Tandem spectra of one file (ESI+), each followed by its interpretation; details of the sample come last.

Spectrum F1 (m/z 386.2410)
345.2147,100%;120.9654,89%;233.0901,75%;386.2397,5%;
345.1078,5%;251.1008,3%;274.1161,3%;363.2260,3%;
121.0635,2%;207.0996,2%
Composition C18H38NNaO4P+; not identified further. This ion alone may not settle the call. Confidence 0.97. RT 5.8 min.
Peak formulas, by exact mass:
386.2397 C18H38NNaO4P+ precursor
345.2147 C16H35NaO4P+ (loss of C2H3N)
233.0901 C8H19NaO4P+

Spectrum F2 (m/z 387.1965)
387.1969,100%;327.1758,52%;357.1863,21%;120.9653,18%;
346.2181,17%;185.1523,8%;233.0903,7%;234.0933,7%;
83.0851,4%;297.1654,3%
Composition C17H32NaO8+; not identified further. Confidence 0.91. RT 5.9 min.
Peak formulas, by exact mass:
387.1969 C17H32NaO8+ precursor
357.1863 C16H30NaO7+ (loss of CH2O)
327.1758 C15H28NaO6+ (loss of C2H4O2)
297.1654 C14H26NaO5+ (loss of C3H6O3)
185.1523 C11H21O2+
83.0851 C6H11+

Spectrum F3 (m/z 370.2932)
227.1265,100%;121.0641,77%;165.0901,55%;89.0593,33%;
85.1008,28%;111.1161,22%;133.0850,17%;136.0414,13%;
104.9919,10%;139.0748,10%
C21H40NO4+; most likely C21H36O4 as [M+NH4]+. No structure assigned. Confidence 0.97. RT 5.9 min.
Candidates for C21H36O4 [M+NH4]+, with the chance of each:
0.29 CCCCCCC(C)(C)c1ccc(OCCOCCOCCO)cc1
0.71 something else
Peak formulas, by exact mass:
227.1265 C12H19O4+
165.0901 C10H13O2+
139.0748 C8H11O2+
121.0641 C8H9O+
111.1161 C8H15+
85.1008 C6H13+

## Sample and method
Instrument: Q Exactive
Run details: run type: blank
Data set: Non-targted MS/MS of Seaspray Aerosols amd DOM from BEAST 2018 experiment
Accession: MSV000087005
